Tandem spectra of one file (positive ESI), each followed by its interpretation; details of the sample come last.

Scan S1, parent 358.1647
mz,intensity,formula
325.1064,304,
299.1271,694,C18H19O4+ (C2H5NO lost)
281.1165,361,C18H17O3+ (C2H7NO2 lost)
239.1064,999,C16H15O2+ (C4H9NO3 lost)
183.1016,307,C10H15O3+ (C10H9NO2 lost)
125.0960,408,C8H13O+
111.0804,383,C7H11O+
99.0440,680,C5H7O2+
71.0491,342,C4H7O+
60.0446,500,
Annotation: The ion is C20H24NO5+. Elutes at 3.9 min.

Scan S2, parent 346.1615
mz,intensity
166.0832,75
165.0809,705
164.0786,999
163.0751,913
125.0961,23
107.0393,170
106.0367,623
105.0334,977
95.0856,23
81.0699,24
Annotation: Unassigned. Elutes at 6.8 min.

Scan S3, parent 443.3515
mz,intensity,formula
443.3464,999,precursor
425.3401,252,C29H45O2+ (H2O lost)
121.1010,194,C9H13+
119.0852,188,C9H11+
109.1010,359,C8H13+
107.0853,233,C8H11+
95.0854,358,C7H11+
81.0698,384,C6H9+
71.0855,181,
69.0698,237,C5H9+
Annotation: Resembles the [M+H-H2O]+ spectrum of Panaxatriol (CC1(C)CCCC(C)(C2CCC3(C)C2C(O)CC2C4(C)CCC(O)C(C)(C)C4C(O)CC23C)O1, m/z 459.3833); the precursor differs by -CH4. Ion formula C29H47O3+. The formula is firmer than the structure. Elutes at 8.1 min.

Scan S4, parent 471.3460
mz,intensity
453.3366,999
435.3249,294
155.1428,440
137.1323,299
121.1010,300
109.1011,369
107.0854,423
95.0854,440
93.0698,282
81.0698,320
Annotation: Unassigned. Elutes at 6.1 min.

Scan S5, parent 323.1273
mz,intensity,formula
323.1265,202,precursor
282.1200,106,
281.1165,999,C18H17O3+ (C2H2O lost)
265.0853,38,
249.0905,63,C17H13O2+ (C3H6O2 lost)
221.0956,42,C16H13O+ (C4H6O3 lost)
193.1010,36,
176.0828,253,C11H12O2+•
175.0750,121,C11H11O2+ (C9H8O2 lost)
144.0567,40,
Annotation: The ion is C20H19O4+. Elutes at 4.5 min.
Chance of each structure for C20H20O5 [M+H-H2O]+: 5% COc1cc2cc(c1OC)Oc1ccc(cc1)CCC(=O)OCC=C2 (in silico); 4% COc1cc2cc(c1O)Oc1ccc(cc1)CCC(O)=CC(=O)CC2; 3% COc1c(O)cc2cc1Oc1ccc(cc1)CCC(=O)CC(O)C=C2 (in silico); 88% something else

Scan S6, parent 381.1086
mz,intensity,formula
381.1090,999,precursor
135.1162,110,C10H15+
133.1009,163,C10H13+
125.0959,138,C8H13O+
109.1009,160,C8H13+
107.0854,125,C8H11+
105.0333,138,C7H5O+
97.0646,119,C6H9O+
95.0853,158,C7H11+
81.0699,263,C6H9+
Annotation: Formula only (level 4): C20H22O5, [M+K]+. Elutes at 6.7 min.

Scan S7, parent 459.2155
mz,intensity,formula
459.2149,329,precursor
442.2088,198,
441.2056,999,C29H29O4+ (H2O lost)
427.1898,461,C28H27O4+ (CH4O lost)
409.1794,185,C28H25O3+ (CH6O2 lost)
267.1010,218,C17H15O3+ (C12H16O2 lost)
265.0857,199,C17H13O3+ (C12H18O2 lost)
235.0752,204,C16H11O2+
161.0596,486,C10H9O2+
107.0491,270,C7H7O+
Annotation: Level 4: C29H31O5+. Elutes at 6.0 min.

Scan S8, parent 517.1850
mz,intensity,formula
363.1223,763,C22H19O5+ (C8H10O3 lost)
307.0958,846,C19H15O4+
279.1008,855,C18H15O3+
265.0854,999,C17H13O3+
263.1061,545,C18H15O2+
193.0857,791,C11H13O3+
192.0778,612,C11H12O3+•
167.0700,810,C9H11O3+
161.0594,897,C10H9O2+
159.0438,683,C10H7O2+
Annotation: The ion is C30H29O8+. Elutes at 4.9 min.

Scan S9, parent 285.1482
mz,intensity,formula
268.1407,98,
267.1374,999,C18H19O2+ (H2O lost)
249.1269,106,C18H17O+ (2 H2O lost)
239.1062,109,C16H15O2+ (C2H6O lost)
225.0905,248,C15H13O2+ (C3H8O lost)
213.0905,488,C14H13O2+ (C4H8O lost)
212.0786,80,
211.0750,962,C14H11O2+ (C4H10O lost)
85.0646,81,C5H9O+
67.0542,54,C5H7+
Annotation: The ion is C18H21O3+. Elutes at 4.0 min.

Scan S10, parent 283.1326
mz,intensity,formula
283.1313,999,precursor
265.1213,376,C18H17O2+ (H2O lost)
237.0907,559,C16H13O2+ (C2H6O lost)
213.0907,687,C14H13O2+ (C4H6O lost)
211.0751,104,C14H11O2+ (C4H8O lost)
195.0802,217,C14H11O+ (C4H8O2 lost)
121.0283,170,C7H5O2+ (C11H14O lost)
99.0440,115,C5H7O2+ (C13H12O lost)
83.0499,83,C5H7O+
71.0499,75,C4H7O+
Annotation: The ion is C18H19O3+. Elutes at 4.2 min.

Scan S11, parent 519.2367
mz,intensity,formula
461.2919,220,
441.2054,999,C29H29O4+ (C2H6O3 lost)
427.1899,741,C28H27O4+ (C3H8O3 lost)
409.1790,319,C28H25O3+ (C3H10O4 lost)
335.1627,215,C22H23O3+ (C9H12O4 lost)
317.1523,337,C22H21O2+
267.1013,286,C17H15O3+
161.0595,267,C10H9O2+
137.0595,328,C8H9O2+
133.0647,230,C9H9O+
Annotation: The ion is C31H35O7+. This ion alone may not settle the call. Elutes at 5.4 min.

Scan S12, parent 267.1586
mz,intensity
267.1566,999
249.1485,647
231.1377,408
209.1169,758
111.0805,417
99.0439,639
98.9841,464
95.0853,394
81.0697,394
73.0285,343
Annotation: Not annotated. Elutes at 7.8 min.

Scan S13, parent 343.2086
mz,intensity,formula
343.2086,999,precursor
297.1121,21,
240.2318,133,
163.0751,137,C10H11O2+ (C6H21NaO4 lost)
107.0854,14,C8H11+
105.0334,84,C7H5O+
95.0854,22,C7H11+
93.0699,14,C7H9+
81.0698,18,C6H9+
59.0493,22,C3H7O+
Annotation: The ion is C16H32NaO6+. This ion alone may not settle the call. Elutes at 5.2 min.

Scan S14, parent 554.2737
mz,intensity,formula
501.2263,258,C31H33O6+ (2 H2O + NH3 lost)
459.2157,181,C29H31O5+ (C2H9NO3 lost)
441.2051,999,C29H29O4+ (C2H11NO4 lost)
427.1894,387,C28H27O4+ (C3H13NO4 lost)
409.1783,251,C28H25O3+ (C3H15NO5 lost)
317.1527,255,C22H21O2+
267.1010,222,C17H15O3+
161.0594,213,C10H9O2+
137.0595,238,C8H9O2+
133.0646,173,C9H9O+
Annotation: Likely formula C31H36O8 ([M+NH4]+, ion C31H40NO8+). Elutes at 5.4 min.

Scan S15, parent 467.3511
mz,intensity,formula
467.3515,311,precursor
201.1637,437,C15H21+
189.1640,246,C14H21+
187.1479,642,C14H19+
175.1480,605,C13H19+
151.1117,297,
121.1011,249,C9H13+
109.1010,520,C8H13+
95.0855,999,C7H11+
81.0699,225,C6H9+
Annotation: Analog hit: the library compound | CC(=CCCC(C)C1CCC2(C)C3=CCC4C(C)(C)C(=O)CCC4(C)C3CCC12C)C(=O)O | [M+H]+ | delta +12.0000 | +C. Formula C31H46O3, [M+H]+. The link is tentative. Elutes at 8.7 min.

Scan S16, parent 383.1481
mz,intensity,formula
323.1269,332,C20H19O4+ (C2H4O2 lost)
292.1062,198,
291.1011,999,C19H15O3+ (C3H8O3 lost)
263.1063,190,C18H15O2+ (C4H8O4 lost)
259.0750,194,
231.0802,187,C17H11O+ (C5H12O5 lost)
199.0752,263,C13H11O2+ (C9H12O4 lost)
161.0595,500,C10H9O2+
137.0595,885,C8H9O2+
99.0439,166,C5H7O2+
Annotation: The ion is C22H23O6+. Elutes at 4.5 min.

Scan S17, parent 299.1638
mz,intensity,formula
281.1165,171,
263.1060,34,
253.1217,72,C17H17O2+ (C2H6O lost)
240.1094,102,
239.1061,999,C16H15O2+ (C3H8O lost)
237.0905,96,C16H13O2+ (C3H10O lost)
221.0956,57,C16H13O+ (C3H10O2 lost)
213.0905,119,C14H13O2+ (C5H10O lost)
211.0749,275,C14H11O2+ (C5H12O lost)
107.0489,374,C7H7O+ (C12H16O2 lost)
Annotation: The ion is C19H23O3+. Elutes at 3.9 min.

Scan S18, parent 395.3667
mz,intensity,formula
395.3666,999,precursor
159.1166,379,C12H15+
147.1166,233,C11H15+
145.1010,422,C11H13+
133.1010,254,C10H13+
109.1011,162,C8H13+
95.0855,218,C7H11+
81.0698,380,C6H9+
71.0855,150,C5H11+
57.0701,147,C4H9+
Annotation: The ion is C29H47+. Elutes at 9.3 min.

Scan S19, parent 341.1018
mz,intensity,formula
341.1013,620,precursor
323.0909,999,C19H15O5+ (H2O lost)
305.0803,425,C19H13O4+ (2 H2O lost)
295.0959,921,C18H15O4+ (CH2O2 lost)
293.0804,300,C18H13O4+ (CH4O2 lost)
277.0855,640,C18H13O3+ (CH2O2 + H2O lost)
249.0906,243,C17H13O2+ (C2H4O4 lost)
225.0543,531,C14H9O3+ (C5H8O3 lost)
199.0751,987,C13H11O2+ (C6H6O4 lost)
95.0126,237,C5H3O2+
Annotation: The ion is C19H17O6+. Elutes at 4.0 min.

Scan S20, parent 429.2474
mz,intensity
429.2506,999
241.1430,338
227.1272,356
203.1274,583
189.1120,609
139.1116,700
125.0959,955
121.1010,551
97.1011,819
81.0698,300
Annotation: No confident match or formula. Elutes at 5.1 min.

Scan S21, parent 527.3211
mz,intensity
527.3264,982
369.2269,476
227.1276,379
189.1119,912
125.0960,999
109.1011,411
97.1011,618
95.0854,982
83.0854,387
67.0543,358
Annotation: Unassigned. Elutes at 5.8 min.

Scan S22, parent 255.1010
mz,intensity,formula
255.1011,837,precursor
237.0908,64,C16H13O2+ (H2O lost)
227.1063,32,
214.0941,80,
213.0907,999,C14H13O2+ (C2H2O lost)
212.0787,25,
211.0751,119,C14H11O2+ (C2H4O lost)
99.0439,69,C5H7O2+ (C11H8O lost)
Annotation: The ion is C16H15O3+. Elutes at 3.7 min.

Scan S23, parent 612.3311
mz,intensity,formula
577.2936,190,C38H41O5+ (H2O + NH3 lost)
560.2871,243,
559.2837,999,C38H39O4+ (2 H2O + NH3 lost)
395.2002,205,C28H27O2+
383.1635,109,C26H23O3+
279.1380,143,C19H19O2+
187.1115,267,C13H15O+
133.0647,163,C9H9O+
123.0439,157,C7H7O2+
107.0490,213,C7H7O+
Annotation: Likely formula C38H42O6 ([M+NH4]+, ion C38H46NO6+). Elutes at 6.4 min.

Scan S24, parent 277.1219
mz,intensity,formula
277.1218,999,precursor
263.1055,28,C18H15O2+ (CH2 lost)
262.0985,79,C18H14O2+•
260.1155,18,
259.1115,163,C19H15O+ (H2O lost)
250.0942,14,
249.1271,55,C18H17O+ (CO lost)
249.0907,162,C17H13O2+ (C2H4 lost)
236.0826,21,C16H12O2+•
231.1166,67,C18H15+ (CH2O2 lost)
Annotation: The ion is C19H17O2+. Elutes at 4.1 min.

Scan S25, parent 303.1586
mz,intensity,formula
268.1409,135,
267.1376,999,C18H19O2+ (2 H2O lost)
249.1270,69,C18H17O+ (3 H2O lost)
239.1063,74,C16H15O2+ (C2H8O2 lost)
225.0906,171,C15H13O2+ (C3H10O2 lost)
213.0907,316,C14H13O2+ (C4H10O2 lost)
212.0790,64,
211.0751,639,
137.0596,104,C8H9O2+ (C10H14O2 lost)
113.0596,306,C6H9O2+ (C12H14O2 lost)
Annotation: Likely formula C18H22O4 ([M+H]+, ion C18H23O4+). Elutes at 4.0 min.

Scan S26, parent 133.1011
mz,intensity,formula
133.1010,999,precursor
131.0855,20,
118.0778,9,
117.0694,5,
115.0540,6,
106.0730,10,
105.0698,158,C8H9+ (C2H4 lost)
93.0698,10,C7H9+ (C3H4 lost)
91.0541,28,C7H7+ (C3H6 lost)
86.0964,6,
Annotation: The ion is C10H13+. Elutes at 4.0 min.

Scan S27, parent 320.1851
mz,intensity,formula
285.1482,144,C18H21O3+ (H2O + NH3 lost)
268.1409,120,
267.1376,999,C18H19O2+ (2 H2O + NH3 lost)
249.1268,41,C18H17O+ (H9NO3 lost)
225.0907,90,C15H13O2+ (C3H13NO2 lost)
213.0907,167,
212.0785,39,
211.0751,393,
123.0415,76,
85.0647,43,C5H9O+
Annotation: Likely formula C18H22O4 ([M+NH4]+, ion C18H26NO4+). Elutes at 4.0 min.

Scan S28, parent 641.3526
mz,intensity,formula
623.3392,158,
453.2478,257,C24H37O8+ (C9H16O4 lost)
415.2320,179,C21H35O8+
397.2216,297,C21H33O7+
227.1274,999,C12H19O4+
189.1120,320,C9H17O4+
163.1115,208,C11H15O+
135.1166,132,C10H15+
125.0959,321,C8H13O+
97.1011,199,C7H13+
Annotation: The ion is C33H53O12+. Elutes at 6.2 min.

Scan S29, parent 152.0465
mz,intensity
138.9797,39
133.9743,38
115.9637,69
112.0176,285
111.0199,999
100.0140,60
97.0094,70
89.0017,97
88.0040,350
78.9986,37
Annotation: Not annotated. Elutes at 8.4 min.

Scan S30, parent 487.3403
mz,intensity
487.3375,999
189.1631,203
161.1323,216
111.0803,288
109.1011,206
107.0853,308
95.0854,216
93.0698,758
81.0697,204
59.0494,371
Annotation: Not annotated. Elutes at 6.5 min.

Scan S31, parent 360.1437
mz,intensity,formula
343.1172,23,
298.1150,104,
297.1116,999,C18H17O4+ (CH5NO2 lost)
279.1012,172,C18H15O3+ (CH7NO3 lost)
237.0904,101,C16H13O2+ (C3H9NO4 lost)
Annotation: The ion is C19H22NO6+. Elutes at 3.7 min.

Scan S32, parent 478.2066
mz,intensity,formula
300.1305,118,
299.1271,999,C18H19O4+ (C6H13NO5 lost)
282.1203,41,
281.1167,350,C18H17O3+ (C6H15NO6 lost)
253.1218,73,C17H17O2+
240.1095,87,
239.1062,920,C16H15O2+
237.0904,58,C16H13O2+
213.0905,57,C14H13O2+
211.0749,98,C14H11O2+
Annotation: Likely formula C24H28O9 ([M+NH4]+, ion C24H32NO9+). Elutes at 3.9 min.

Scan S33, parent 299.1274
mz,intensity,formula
299.1270,99,precursor
281.1166,180,C18H17O3+ (H2O lost)
253.1218,71,C17H17O2+ (CH2O2 lost)
240.1095,101,
239.1061,999,C16H15O2+ (C2H4O2 lost)
237.0905,100,C16H13O2+ (C2H6O2 lost)
221.0956,50,C16H13O+ (C2H6O3 lost)
213.0905,111,C14H13O2+ (C4H6O2 lost)
211.0750,256,C14H11O2+ (C4H8O2 lost)
107.0489,129,C7H7O+ (C11H12O3 lost)
Annotation: The ion is C18H19O4+. Possibly an in-source product of S32. Elutes at 3.9 min.

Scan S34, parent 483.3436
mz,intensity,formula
233.1537,763,C15H21O2+
191.1792,999,C14H23+
159.1166,607,C12H15+
125.0962,542,C8H13O+
109.1011,606,C8H13+
97.1011,638,C7H13+
95.0854,678,C7H11+
83.0856,447,C6H11+
81.0698,697,C6H9+
57.0702,511,C4H9+
Annotation: The ion is C29H48NaO4+. This ion alone may not settle the call. Elutes at 8.1 min.

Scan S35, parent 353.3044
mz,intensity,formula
335.2939,920,C22H39O2+ (H2O lost)
317.2838,344,C22H37O+ (2 H2O lost)
121.1010,410,C9H13+
109.1010,634,C8H13+
95.0854,999,C7H11+
83.0854,346,C6H11+
81.0698,868,C6H9+
69.0699,306,C5H9+
67.0543,464,C5H7+
57.0701,315,C4H9+
Annotation: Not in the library, but it fragments like FA 18:1 offset by +70.0419 = +C4H6O. Formula C22H40O3, [M+H]+. Treat the relationship as a lead only. Elutes at 7.1 min.

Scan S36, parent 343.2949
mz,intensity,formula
307.1321,43,
297.1118,78,
241.2351,98,
240.2318,999,C15H30NO+ (C4H9NO2 lost)
237.0907,33,
163.0751,202,C10H11O2+ (C9H28N2O lost)
109.1011,34,
105.0334,124,C7H5O+
95.0854,34,
81.0698,34,
Annotation: The ion is C19H39N2O3+. Elutes at 5.1 min.

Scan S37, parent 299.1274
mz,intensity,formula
299.1267,98,precursor
281.1166,177,C18H17O3+ (H2O lost)
263.1063,35,
253.1218,76,C17H17O2+ (CH2O2 lost)
240.1095,97,
239.1062,999,C16H15O2+ (C2H4O2 lost)
237.0905,96,C16H13O2+ (C2H6O2 lost)
221.0958,48,C16H13O+ (C2H6O3 lost)
213.0906,105,C14H13O2+ (C4H6O2 lost)
211.0750,240,C14H11O2+ (C4H8O2 lost)
Annotation: The ion is C18H19O4+. Elutes at 4.7 min.

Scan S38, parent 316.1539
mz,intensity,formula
299.1272,625,C18H19O4+ (NH3 lost)
281.1167,343,C18H17O3+ (H2O + NH3 lost)
253.1216,75,C17H17O2+ (CH5NO2 lost)
240.1097,88,
239.1063,999,C16H15O2+ (C2H7NO2 lost)
237.0906,78,C16H13O2+ (C2H9NO2 lost)
213.0906,76,C14H13O2+ (C4H9NO2 lost)
211.0750,153,C14H11O2+ (C4H11NO2 lost)
150.0628,88,
149.0595,505,C9H9O2+ (C9H13NO2 lost)
Annotation: Likely formula C18H18O4 ([M+NH4]+, ion C18H22NO4+). Elutes at 4.7 min.
Chance of each structure for C18H18O4 [M+NH4]+: 35% O=C1CCc2ccc(O)c(c2)-c2cc(ccc2O)CCCO1; 65% something else

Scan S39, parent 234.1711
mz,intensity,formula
234.1718,868,precursor
192.1243,956,C9H14N5+ (C3H6 lost)
191.1284,698,C10H15N4+ (C2H5N lost)
175.0978,674,C9H11N4+ (C3H9N lost)
151.0974,999,C7H11N4+ (C5H9N lost)
150.1024,823,C8H12N3+ (C4H8N2 lost)
124.0869,863,C6H10N3+ (C6H10N2 lost)
112.0868,928,C5H10N3+ (C7H10N2 lost)
111.0913,885,C6H11N2+ (C6H9N3 lost)
110.0709,851,C5H8N3+ (C7H12N2 lost)
Annotation: The ion is best explained as C12H20N5+. Elutes at 10.5 min.

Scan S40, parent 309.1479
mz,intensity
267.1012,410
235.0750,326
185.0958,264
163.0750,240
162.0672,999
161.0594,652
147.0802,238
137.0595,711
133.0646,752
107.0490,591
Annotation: Unknown. Elutes at 5.1 min.

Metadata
Instrument: Q Exactive
Study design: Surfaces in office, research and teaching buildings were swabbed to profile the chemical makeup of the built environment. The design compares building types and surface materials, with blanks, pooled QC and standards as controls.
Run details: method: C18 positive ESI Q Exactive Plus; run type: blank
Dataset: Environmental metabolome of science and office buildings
